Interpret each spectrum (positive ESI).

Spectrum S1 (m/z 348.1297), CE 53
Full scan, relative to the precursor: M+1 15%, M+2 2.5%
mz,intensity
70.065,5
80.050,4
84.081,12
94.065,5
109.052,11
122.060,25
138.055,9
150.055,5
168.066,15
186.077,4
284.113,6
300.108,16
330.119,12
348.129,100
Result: Best ion formula, uncertain: C14H22NO9+. Confidence 0.76. RT 893 s.
Assigned peaks: 70.065 C4H8N+; 80.050 C5H6N+; 84.081 C5H10N+; 94.065 C6H8N+; 109.052 C6H7NO+•; 122.060 C7H8NO+; 138.055 C7H8NO2+; 150.055 C8H8NO2+ loss of C6H14O7; 168.066 C8H10NO3+ loss of C6H12O6; 186.077 C8H12NO4+ loss of C6H10O5; 284.113 C13H18NO6+ loss of CH2O2 + H2O; 300.108 C13H18NO7+ loss of CH4O2; 330.119 C14H20NO8+ loss of H2O; 348.129 C14H22NO9+ (precursor)

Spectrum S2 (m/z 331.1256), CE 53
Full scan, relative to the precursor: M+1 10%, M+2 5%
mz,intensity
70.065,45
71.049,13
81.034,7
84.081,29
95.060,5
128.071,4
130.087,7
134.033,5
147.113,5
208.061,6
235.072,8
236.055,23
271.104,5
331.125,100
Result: Best formula C12H18N4O7 as [M+H]+; not identified further. RT 893 s.
Assigned peaks: 70.065 C4H8N+; 71.049 C4H7O+; 81.034 C5H5O+; 84.081 C5H10N+; 95.060 C5H7N2+; 128.071 C6H10NO2+; 130.087 C6H12NO2+; 147.113 C6H15N2O2+ loss of C6H4N2O5; 208.061 C10H10NO4+ loss of C2H9N3O3; 235.072 C11H11N2O4+ loss of CH8N2O3; 236.055 C11H10NO5+ loss of CH9N3O2; 271.104 C10H15N4O5+ loss of C2H4O2; 331.125 C12H19N4O7+ (precursor)

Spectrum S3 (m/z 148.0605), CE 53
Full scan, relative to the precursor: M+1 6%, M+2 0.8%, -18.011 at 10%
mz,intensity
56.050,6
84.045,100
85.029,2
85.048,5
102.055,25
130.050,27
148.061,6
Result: C5H9NO4, seen as [M+H]+. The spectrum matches glutamic acid, NC(CCC(=O)O)C(=O)O (MSI level 2). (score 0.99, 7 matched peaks). RT 895 s.
Assigned peaks: 56.050 C3H6N+ loss of C2H4O4; 84.045 C4H6NO+ loss of CH2O2 + H2O; 85.029 C4H5O2+ loss of CH5NO2; 102.055 C4H8NO2+ loss of CH2O2; 130.050 C5H8NO3+ loss of H2O; 148.061 C5H10NO4+ (precursor)

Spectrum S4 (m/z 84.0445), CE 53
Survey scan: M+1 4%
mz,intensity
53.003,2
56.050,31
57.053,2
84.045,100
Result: Composition C4H6NO+; not identified further. Possibly formed in the source. Confidence 1.00. RT 895 s.
Assigned peaks: 53.003 C3HO+ loss of CH5N; 56.050 C3H6N+ loss of CO; 84.045 C4H6NO+ (precursor)

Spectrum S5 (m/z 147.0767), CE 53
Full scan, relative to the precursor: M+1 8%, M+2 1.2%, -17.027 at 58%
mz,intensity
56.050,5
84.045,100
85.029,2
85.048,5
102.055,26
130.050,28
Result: Level 2: Glutamine | C5H10N2O3 | [M+H]+ | N=C(O)CCC(N)C(=O)O A positional isomer or stereoisomer could give the same spectrum. Compound class: Carboxylic acids and derivatives. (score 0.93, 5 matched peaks). RT 895 s.
Assigned peaks: 56.050 C3H6N+ loss of C2H5NO3; 84.045 C4H6NO+ loss of CH5NO2; 85.029 C4H5O2+ loss of CH6N2O; 102.055 C4H8NO2+ loss of CH3NO; 130.050 C5H8NO3+ loss of NH3

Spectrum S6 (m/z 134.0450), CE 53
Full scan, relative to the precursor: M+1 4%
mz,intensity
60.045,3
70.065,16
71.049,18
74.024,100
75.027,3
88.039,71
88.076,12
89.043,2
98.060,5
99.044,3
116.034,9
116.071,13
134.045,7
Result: Level 3: C4H7NO4 | [M+H]+ | Aspartic acid or isomer | NC(CC(=O)O)C(=O)O. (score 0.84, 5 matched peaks). RT 898 s.
Assigned peaks: 74.024 C2H4NO2+ loss of C2H4O2; 88.039 C3H6NO2+ loss of CH2O2; 116.034 C4H6NO3+ loss of H2O; 134.045 C4H8NO4+ (precursor)

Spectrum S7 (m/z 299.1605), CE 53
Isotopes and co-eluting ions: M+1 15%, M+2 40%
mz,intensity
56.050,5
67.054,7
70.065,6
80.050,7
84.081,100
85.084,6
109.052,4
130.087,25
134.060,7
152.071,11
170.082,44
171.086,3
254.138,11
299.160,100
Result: Composition C14H23N2O5+; not identified further. Class: Carboxylic acids and derivatives. Confidence 0.98. RT 899 s.
Assigned peaks: 56.050 C3H6N+; 67.054 C5H7+; 70.065 C4H8N+; 80.050 C5H6N+; 84.081 C5H10N+; 130.087 C6H12NO2+ loss of C8H11NO3; 134.060 C8H8NO+ loss of C6H15NO4; 152.071 C8H10NO2+ loss of C6H13NO3; 170.082 C8H12NO3+ loss of C6H11NO2; 299.160 C14H23N2O5+ (precursor)

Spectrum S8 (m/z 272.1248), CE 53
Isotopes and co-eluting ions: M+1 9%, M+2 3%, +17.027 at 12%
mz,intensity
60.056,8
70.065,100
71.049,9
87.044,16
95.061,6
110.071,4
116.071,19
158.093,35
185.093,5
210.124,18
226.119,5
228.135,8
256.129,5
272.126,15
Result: Ion C11H18N3O5+, likely [M+H]+ of C11H17N3O5; structure open. Class: Carboxylic acids and derivatives. Confidence 0.83. RT 899 s.
Assigned peaks: 70.065 C4H8N+; 71.049 C4H7O+; 87.044 C4H7O2+ loss of C7H11N3O3; 95.061 C5H7N2+ loss of C6H11NO5; 116.071 C5H10NO2+ loss of C6H8N2O3; 158.093 C6H12N3O2+ loss of C5H6O3; 185.093 C8H13N2O3+ loss of C3H5NO2; 210.124 C10H16N3O2+ loss of CH2O3; 226.119 C10H16N3O3+ loss of CH2O2; 228.135 C10H18N3O3+ loss of CO2; 272.126 C11H18N3O5+ (precursor)

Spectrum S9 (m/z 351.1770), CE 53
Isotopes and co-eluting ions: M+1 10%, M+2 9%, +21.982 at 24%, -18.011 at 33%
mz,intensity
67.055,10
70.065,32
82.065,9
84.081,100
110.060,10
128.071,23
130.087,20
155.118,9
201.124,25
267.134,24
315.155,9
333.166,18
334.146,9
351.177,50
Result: Ion C14H27N2O8+, likely [M+H]+ of C14H26N2O8; structure open. Confidence 0.91. RT 900 s.
Assigned peaks: 67.055 C5H7+; 70.065 C4H8N+; 82.065 C5H8N+; 84.081 C5H10N+; 110.060 C6H8NO+; 128.071 C6H10NO2+; 130.087 C6H12NO2+; 155.118 C8H15N2O+ loss of C6H12O7; 201.124 C9H17N2O3+ loss of C5H10O5; 267.134 C13H19N2O4+ loss of CH8O4; 315.155 C14H23N2O6+ loss of 2 H2O; 333.166 C14H25N2O7+ loss of H2O; 351.177 C14H27N2O8+ (precursor)

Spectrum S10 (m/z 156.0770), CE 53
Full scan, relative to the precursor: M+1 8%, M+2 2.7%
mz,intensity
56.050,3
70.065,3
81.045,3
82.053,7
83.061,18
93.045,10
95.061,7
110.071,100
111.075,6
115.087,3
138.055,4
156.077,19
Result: Level 2: histidine | C6H9N3O2 | [M+H]+ | NC(Cc1cnc[nH]1)C(=O)O Isomers are not excluded. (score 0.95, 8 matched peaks). RT 902 s.
Assigned peaks: 56.050 C3H6N+ loss of C3H4N2O2; 81.045 C4H5N2+ (*Cc1cnc[nH]1); 83.061 C4H7N2+ (*Cc1cnc[nH]1); 93.045 C5H5N2+ loss of CH5NO2; 95.061 C5H7N2+ loss of CH3NO2; 110.071 C5H8N3+ histidine immonium; 156.077 C6H10N3O2+ (precursor)

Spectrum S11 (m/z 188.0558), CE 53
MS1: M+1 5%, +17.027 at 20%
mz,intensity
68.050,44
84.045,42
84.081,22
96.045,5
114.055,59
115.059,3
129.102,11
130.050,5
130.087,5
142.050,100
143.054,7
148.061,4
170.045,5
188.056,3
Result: Ion C7H10NO5+, likely [M+H]+ of C7H9NO5; structure open. Confidence 0.89. RT 902 s.
Chance of each structure for C7H9NO5 [M+H]+: 1-(carboxymethyl)-5-oxopyrrolidine-2-carboxylic acid, O=C(O)CN1C(=O)CCC1C(=O)O (51%); O=C(O)C(=O)C1CNC(C(=O)O)C1 (in silico) (4%); not listed (45%)
Assigned peaks: 68.050 C4H6N+ loss of C3H4O5; 84.045 C4H6NO+ loss of C3H4O4; 96.045 C5H6NO+ loss of C2H4O4; 114.055 C5H8NO2+ loss of C2H2O3; 130.050 C5H8NO3+ loss of C2H2O2; 142.050 C6H8NO3+ loss of CH2O2; 170.045 C7H8NO4+ loss of H2O; 188.056 C7H10NO5+ (precursor)

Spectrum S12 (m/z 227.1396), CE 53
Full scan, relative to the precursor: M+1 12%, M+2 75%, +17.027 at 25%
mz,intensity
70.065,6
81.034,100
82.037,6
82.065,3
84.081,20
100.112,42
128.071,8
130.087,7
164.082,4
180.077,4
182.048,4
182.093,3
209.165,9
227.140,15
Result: Composition C11H19N2O3+; not identified further. Class: Carboxylic acids and derivatives. Confidence 0.96. RT 903 s.
Chance of each structure for C11H18N2O3 [M+H]+: 6-amino-2-(furan-2-ylmethylamino)hexanoic acid, NCCCCC(NCc1ccco1)C(=O)O (19%); 2-amino-6-(furan-2-ylmethylamino)hexanoic acid, NC(CCCCNCc1ccco1)C(=O)O (12%); not listed (69%)
Assigned peaks: 70.065 C4H8N+ loss of C7H11NO3; 81.034 C5H5O+ loss of C6H14N2O2; 84.081 C5H10N+ loss of C6H9NO3; 100.112 C6H14N+ loss of C5H5NO3; 128.071 C6H10NO2+ loss of C5H9NO; 130.087 C6H12NO2+ loss of C5H7NO; 227.140 C11H19N2O3+ (precursor)

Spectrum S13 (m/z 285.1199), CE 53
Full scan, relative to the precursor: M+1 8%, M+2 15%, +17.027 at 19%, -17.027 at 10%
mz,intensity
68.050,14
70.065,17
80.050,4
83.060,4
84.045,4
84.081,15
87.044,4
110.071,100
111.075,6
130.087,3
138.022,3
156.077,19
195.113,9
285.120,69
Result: Ion C11H17N4O5+, likely [M+H]+ of C11H16N4O5; structure open. Confidence 0.93. RT 903 s.
Chance of each structure for C11H16N4O5 [M+H]+: Histidylglutamic acid, NC(Cc1c[nH]cn1)C(=O)NC(CCC(=O)O)C(=O)O (12%); gamma-Glu-His, NC(CCC(=O)NC(Cc1cnc[nH]1)C(=O)O)C(=O)O (12%); not listed (76%)
Assigned peaks: 68.050 C4H6N+; 70.065 C4H8N+; 84.081 C5H10N+; 110.071 C5H8N3+ loss of C6H9NO5; 156.077 C6H10N3O2+ loss of C5H7NO3; 195.113 C10H15N2O2+ loss of CH2N2O3; 285.120 C11H17N4O5+ (precursor)

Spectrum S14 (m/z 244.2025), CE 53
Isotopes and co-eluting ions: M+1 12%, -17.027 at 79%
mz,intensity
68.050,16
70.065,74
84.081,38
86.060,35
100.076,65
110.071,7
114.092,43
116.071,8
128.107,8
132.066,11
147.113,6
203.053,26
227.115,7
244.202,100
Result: Composition C12H26N3O2+; not identified further. Confidence 0.95. RT 903 s.
Assigned peaks: 68.050 C4H6N+ loss of C8H20N2O2; 70.065 C4H8N+ loss of C8H18N2O2; 84.081 C5H10N+ loss of C7H16N2O2; 86.060 C4H8NO+ loss of C8H18N2O; 100.076 C5H10NO+ loss of C7H16N2O; 110.071 C5H8N3+ loss of C7H18O2; 114.092 C6H12NO+ loss of C6H14N2O; 116.071 C5H10NO2+ loss of C7H16N2; 128.107 C7H14NO+ loss of C5H12N2O; 147.113 C6H15N2O2+ loss of C6H11N; 244.202 C12H26N3O2+ (precursor)

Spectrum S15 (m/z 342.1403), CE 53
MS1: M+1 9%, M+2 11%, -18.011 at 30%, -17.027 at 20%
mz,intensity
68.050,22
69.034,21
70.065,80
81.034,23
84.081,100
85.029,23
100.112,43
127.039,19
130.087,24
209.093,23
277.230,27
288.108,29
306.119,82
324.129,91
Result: Ion C12H24NO10+, likely [M+H]+ of C12H23NO10; structure open. Confidence 0.93. RT 904 s.
Assigned peaks: 68.050 C4H6N+; 69.034 C4H5O+; 70.065 C4H8N+; 81.034 C5H5O+; 84.081 C5H10N+; 85.029 C4H5O2+; 100.112 C6H14N+; 127.039 C6H7O3+; 130.087 C6H12NO2+; 288.108 C12H18NO7+ loss of 3 H2O; 306.119 C12H20NO8+ loss of 2 H2O; 324.129 C12H22NO9+ loss of H2O

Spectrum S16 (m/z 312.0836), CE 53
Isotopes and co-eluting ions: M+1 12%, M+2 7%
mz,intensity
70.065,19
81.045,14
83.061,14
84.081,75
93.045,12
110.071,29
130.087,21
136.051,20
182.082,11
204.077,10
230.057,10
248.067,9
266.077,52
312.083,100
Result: Best ion formula, uncertain: C12H14N3O7+. Confidence 0.59. RT 904 s.
Assigned peaks: 70.065 C4H8N+; 81.045 C4H5N2+; 83.061 C4H7N2+; 84.081 C5H10N+; 93.045 C5H5N2+; 110.071 C5H8N3+; 136.051 C6H6N3O+ loss of C6H8O6; 182.082 C9H12NO3+ loss of C3H2N2O4; 204.077 C10H10N3O2+ loss of C2H4O5; 230.057 C11H8N3O3+ loss of CH6O4; 248.067 C11H10N3O4+ loss of CH2O2 + H2O; 266.077 C11H12N3O5+ loss of CH2O2; 312.083 C12H14N3O7+ (precursor)

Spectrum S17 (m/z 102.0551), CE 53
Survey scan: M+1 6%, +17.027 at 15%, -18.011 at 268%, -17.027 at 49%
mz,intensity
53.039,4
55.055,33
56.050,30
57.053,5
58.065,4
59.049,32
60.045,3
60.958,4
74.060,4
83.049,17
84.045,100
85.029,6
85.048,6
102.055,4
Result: Composition C4H8NO2+; not identified further. Possibly formed in the source. Confidence 1.00. RT 906 s.
Assigned peaks: 56.050 C3H6N+ loss of CH2O2; 58.065 C3H8N+ loss of CO2; 59.049 C3H7O+ loss of HNCO; 74.060 C3H8NO+ loss of CO; 84.045 C4H6NO+ loss of H2O; 85.029 C4H5O2+ loss of NH3; 102.055 C4H8NO2+ (precursor)

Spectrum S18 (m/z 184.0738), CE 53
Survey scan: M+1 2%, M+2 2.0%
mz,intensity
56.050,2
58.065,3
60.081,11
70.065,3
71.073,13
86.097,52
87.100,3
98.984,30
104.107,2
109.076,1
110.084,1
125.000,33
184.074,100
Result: Composition C5H15NO4P+; not identified further. Confidence 1.00. RT 906 s.
Assigned peaks: 58.065 C3H8N+ loss of C2H7O4P; 60.081 C3H10N+ loss of C2H5O4P; 70.065 C4H8N+ loss of CH7O4P; 86.097 C5H12N+ loss of H3PO4; 98.984 H4O4P+ loss of C5H11N; 125.000 C2H6O4P+ loss of C3H9N; 184.074 C5H15NO4P+ (precursor)

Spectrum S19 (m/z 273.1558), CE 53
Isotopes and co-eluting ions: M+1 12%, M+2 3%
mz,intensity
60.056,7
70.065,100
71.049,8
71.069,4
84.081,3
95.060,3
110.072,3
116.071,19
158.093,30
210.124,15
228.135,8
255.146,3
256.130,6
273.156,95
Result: Ion C11H21N4O4+, likely [M+H]+ of C11H20N4O4; structure open. Class: Carboxylic acids and derivatives. Confidence 0.84. RT 907 s.
Assigned peaks: 70.065 C4H8N+; 71.049 C4H7O+; 116.071 C5H10NO2+ loss of C6H11N3O2; 158.093 C6H12N3O2+ loss of C5H9NO2; 210.124 C10H16N3O2+ loss of CH5NO2; 228.135 C10H18N3O3+ loss of CH3NO; 256.130 C11H18N3O4+ loss of NH3; 273.156 C11H21N4O4+ (precursor)

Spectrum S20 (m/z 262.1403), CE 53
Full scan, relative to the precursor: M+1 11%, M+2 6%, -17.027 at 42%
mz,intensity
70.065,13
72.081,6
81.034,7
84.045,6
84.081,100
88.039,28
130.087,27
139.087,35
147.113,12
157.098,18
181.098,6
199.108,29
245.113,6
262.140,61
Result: C10H19N3O5, [M+H]+: Alpha-Aspartyl-lysine or an isomer (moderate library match). NCCCCC(NC(=O)C(N)CC(=O)O)C(=O)O. Belongs to Organic acids and derivatives / Carboxylic acids and derivatives. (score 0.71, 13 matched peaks). RT 907 s.
Assigned peaks: 84.081 C5H10N+ loss of C5H10N2O5; 88.039 C3H6NO2+ loss of C7H14N2O3; 130.087 C6H12NO2+ loss of C4H8N2O3; 139.087 C7H11N2O+ loss of C3H9NO4; 147.113 C6H15N2O2+ loss of C4H5NO3; 157.098 C7H13N2O2+ loss of C3H7NO3; 262.140 C10H20N3O5+ (precursor)

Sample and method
Species named by the depositors: Mus musculus
MS platform: Thermo Q Exactive Orbitrap
Study design: Germ-free NOD mice were colonized with stool microbiota from human trial participants who did or did not respond to short-chain fatty acid biotherapy. Stool metabolomes of the pups were compared between mice receiving responder and non-responder microbiota.
This injection: chromatography: HILIC; Merck SeQuant ZIC-pHILIC (150 x 2.1mm,5um); material: Feces
Data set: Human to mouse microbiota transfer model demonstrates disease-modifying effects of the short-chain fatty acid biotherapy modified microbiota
